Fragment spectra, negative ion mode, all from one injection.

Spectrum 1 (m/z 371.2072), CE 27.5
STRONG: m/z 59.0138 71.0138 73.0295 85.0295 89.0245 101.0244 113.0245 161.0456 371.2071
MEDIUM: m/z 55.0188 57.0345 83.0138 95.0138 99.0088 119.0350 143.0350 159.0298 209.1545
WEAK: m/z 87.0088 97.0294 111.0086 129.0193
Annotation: Likely formula C19H32O7 ([M-H]-, ion C19H31O7-).
Annotated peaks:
- m/z 55.0188 C3H3O-
- m/z 57.0345 C3H5O-
- m/z 59.0138 C2H3O2-
- m/z 71.0138 C3H3O2-
- m/z 73.0295 C3H5O2-
- m/z 83.0138 C4H3O2-
- m/z 85.0295 C4H5O2-
- m/z 87.0088 C3H3O3-
- m/z 89.0245 C3H5O3-
- m/z 95.0138 C5H3O2-
- m/z 99.0088 C4H3O3-
- m/z 101.0244 C4H5O3-
- m/z 113.0245 C5H5O3-
- m/z 119.0350 C4H7O4-
- m/z 143.0350 C6H7O4-
- m/z 159.0298 C6H7O5-
- m/z 161.0456 C6H9O5-
- m/z 209.1545 C13H21O2-
- m/z 371.2071 C19H31O7- precursor

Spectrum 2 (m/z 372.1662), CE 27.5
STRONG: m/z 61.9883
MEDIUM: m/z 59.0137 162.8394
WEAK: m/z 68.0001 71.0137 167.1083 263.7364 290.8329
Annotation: The ion is C17H26NO8-.
Annotated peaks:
- m/z 59.0137 C2H3O2-
- m/z 167.1083 C10H15O2-

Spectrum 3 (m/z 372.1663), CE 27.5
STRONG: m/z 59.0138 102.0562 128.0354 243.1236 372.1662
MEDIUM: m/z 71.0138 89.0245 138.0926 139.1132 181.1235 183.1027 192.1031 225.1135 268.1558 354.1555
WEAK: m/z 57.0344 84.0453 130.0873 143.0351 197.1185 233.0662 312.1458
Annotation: Likely formula C17H27NO8 ([M-H]-, ion C17H26NO8-).
Annotated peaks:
- m/z 57.0344 C3H5O-
- m/z 59.0138 C2H3O2-
- m/z 71.0138 C3H3O2-
- m/z 84.0453 C4H6NO-
- m/z 89.0245 C3H5O3-
- m/z 102.0562 C4H8NO2-
- m/z 128.0354 C5H6NO3-
- m/z 130.0873 C6H12NO2-
- m/z 138.0926 C8H12NO-
- m/z 139.1132 C9H15O-
- m/z 143.0351 C6H7O4-
- m/z 181.1235 C11H17O2-
- m/z 183.1027 C10H15O3-
- m/z 192.1031 C11H14NO2-
- m/z 197.1185 C11H17O3-
- m/z 225.1135 C12H17O4-
- m/z 233.0662 C9H13O7-
- m/z 243.1236 C12H19O5-
- m/z 268.1558 C14H22NO4-
- m/z 312.1458 C15H22NO6- (C2H4O2 lost)
- m/z 354.1555 C17H24NO7- (H2O lost)
- m/z 372.1662 C17H26NO8- precursor

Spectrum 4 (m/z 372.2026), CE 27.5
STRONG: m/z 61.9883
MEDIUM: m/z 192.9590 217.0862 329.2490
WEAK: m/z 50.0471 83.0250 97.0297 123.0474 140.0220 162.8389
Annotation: The ion is C18H30NO7-.
Annotated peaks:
- m/z 97.0297 C5H5O2-

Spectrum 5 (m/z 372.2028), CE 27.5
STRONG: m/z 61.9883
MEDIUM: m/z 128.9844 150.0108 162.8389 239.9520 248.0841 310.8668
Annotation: The ion is C18H30NO7-.

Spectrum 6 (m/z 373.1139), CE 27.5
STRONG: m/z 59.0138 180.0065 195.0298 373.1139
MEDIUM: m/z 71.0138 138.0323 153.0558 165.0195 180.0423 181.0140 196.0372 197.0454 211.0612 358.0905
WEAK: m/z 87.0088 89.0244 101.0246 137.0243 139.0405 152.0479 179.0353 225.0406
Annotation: Likely formula C16H22O10 ([M-H]-, ion C16H21O10-).
Ranked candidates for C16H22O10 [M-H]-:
- COc1cc(C(=O)COC2OC(CO)C(O)C(O)C2O)cc(OC)c1O (in silico) 0.15
- not listed 0.85
Annotated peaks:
- m/z 59.0138 C2H3O2-
- m/z 71.0138 C3H3O2-
- m/z 87.0088 C3H3O3-
- m/z 89.0244 C3H5O3-
- m/z 101.0246 C4H5O3-
- m/z 137.0243 C7H5O3-
- m/z 138.0323 C7H6O3-•
- m/z 139.0405 C7H7O3-
- m/z 153.0558 C8H9O3-
- m/z 165.0195 C8H5O4-
- m/z 179.0353 C9H7O4-
- m/z 180.0423 C9H8O4-•
- m/z 181.0140 C8H5O5-
- m/z 195.0298 C9H7O5-
- m/z 196.0372 C9H8O5-•
- m/z 197.0454 C9H9O5-
- m/z 211.0612 C10H11O5-
- m/z 225.0406 C10H9O6-
- m/z 358.0905 C15H18O10-•
- m/z 373.1139 C16H21O10- precursor

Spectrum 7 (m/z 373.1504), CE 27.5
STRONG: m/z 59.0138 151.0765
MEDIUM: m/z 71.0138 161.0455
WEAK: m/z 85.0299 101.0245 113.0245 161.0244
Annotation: The ion is C17H25O9-.
Annotated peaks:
- m/z 59.0138 C2H3O2-
- m/z 71.0138 C3H3O2-
- m/z 101.0245 C4H5O3-
- m/z 151.0765 C9H11O2-
- m/z 161.0455 C6H9O5-

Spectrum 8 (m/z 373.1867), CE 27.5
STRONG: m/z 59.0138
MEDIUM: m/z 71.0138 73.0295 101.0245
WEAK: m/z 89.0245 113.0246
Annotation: Likely formula C18H30O8 ([M-H]-, ion C18H29O8-).
Annotated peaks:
- m/z 59.0138 C2H3O2-
- m/z 71.0138 C3H3O2-
- m/z 73.0295 C3H5O2-
- m/z 89.0245 C3H5O3-
- m/z 101.0245 C4H5O3-
- m/z 113.0246 C5H5O3-

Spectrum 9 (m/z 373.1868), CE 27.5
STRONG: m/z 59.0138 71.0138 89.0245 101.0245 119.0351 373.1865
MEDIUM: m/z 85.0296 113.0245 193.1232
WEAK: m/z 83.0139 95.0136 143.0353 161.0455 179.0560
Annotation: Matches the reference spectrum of 2-[2-[(Z)-pent-2-enyl]-3-[3,4,5-trihydroxy-6-(hydroxymethyl)oxan-2-yl]oxycyclopentyl]acetic acid. Formula C18H30O8, ion [M-H]-, structure CCC=CCC1C(CC(=O)O)CCC1OC1OC(CO)C(O)C(O)C1O. Regioisomers cannot be ruled out by MS2. (Lipids and lipid-like molecules > Fatty Acyls).
Annotated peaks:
- m/z 59.0138 C2H3O2-
- m/z 71.0138 C3H3O2-
- m/z 83.0139 C4H3O2-
- m/z 85.0296 C4H5O2-
- m/z 89.0245 C3H5O3-
- m/z 95.0136 C5H3O2-
- m/z 101.0245 C4H5O3-
- m/z 113.0245 C5H5O3-
- m/z 119.0351 C4H7O4-
- m/z 143.0353 C6H7O4-
- m/z 193.1232 C12H17O2-
- m/z 373.1865 C18H29O8- precursor

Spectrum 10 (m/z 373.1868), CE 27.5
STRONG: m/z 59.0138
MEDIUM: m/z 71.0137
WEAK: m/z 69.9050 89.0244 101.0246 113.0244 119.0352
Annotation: Likely formula C18H30O8 ([M-H]-, ion C18H29O8-).
Annotated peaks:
- m/z 59.0138 C2H3O2-
- m/z 71.0137 C3H3O2-
- m/z 101.0246 C4H5O3-

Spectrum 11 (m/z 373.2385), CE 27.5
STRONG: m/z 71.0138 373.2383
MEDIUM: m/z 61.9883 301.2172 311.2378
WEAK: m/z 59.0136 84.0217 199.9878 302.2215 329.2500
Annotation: The ion is C23H33O4-.
Annotated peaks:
- m/z 71.0138 C3H3O2-
- m/z 301.2172 C20H29O2- (C3H4O2 lost)
- m/z 311.2378 C22H31O- (CH2O3 lost)
- m/z 373.2383 C23H33O4- precursor

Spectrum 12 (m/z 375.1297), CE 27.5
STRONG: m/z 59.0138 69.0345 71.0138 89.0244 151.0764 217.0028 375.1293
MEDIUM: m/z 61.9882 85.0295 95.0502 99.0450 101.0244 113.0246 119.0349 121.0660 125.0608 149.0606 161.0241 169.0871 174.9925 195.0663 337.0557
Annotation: Likely formula C16H24O10 ([M-H]-, ion C16H23O10-).
Ranked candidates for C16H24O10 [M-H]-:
- loganic acid, CC1C(O)CC2C(C(=O)O)=COC(OC3OC(CO)C(O)C(O)C3O)C21 0.30
- Demethylsecologanol, C=CC1C(OC2OC(CO)C(O)C(O)C2O)OC=C(C(=O)O)C1CCO 0.09
- Adoxosidic acid, O=C(O)C1=COC(OC2OC(CO)C(O)C(O)C2O)C2C(CO)CCC12 0.04
- not listed 0.57
Annotated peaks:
- m/z 59.0138 C2H3O2-
- m/z 69.0345 C4H5O-
- m/z 71.0138 C3H3O2-
- m/z 85.0295 C4H5O2-
- m/z 89.0244 C3H5O3-
- m/z 95.0502 C6H7O-
- m/z 99.0450 C5H7O2-
- m/z 101.0244 C4H5O3-
- m/z 113.0246 C5H5O3-
- m/z 119.0349 C4H7O4-
- m/z 121.0660 C8H9O-
- m/z 125.0608 C7H9O2-
- m/z 149.0606 C9H9O2-
- m/z 151.0764 C9H11O2-
- m/z 161.0241 C9H5O3-
- m/z 169.0871 C9H13O3-
- m/z 195.0663 C10H11O4-
- m/z 375.1293 C16H23O10- precursor

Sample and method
Organism listed for the study: Sagittaria trifolia
Acquired on: Q Exactive
Title: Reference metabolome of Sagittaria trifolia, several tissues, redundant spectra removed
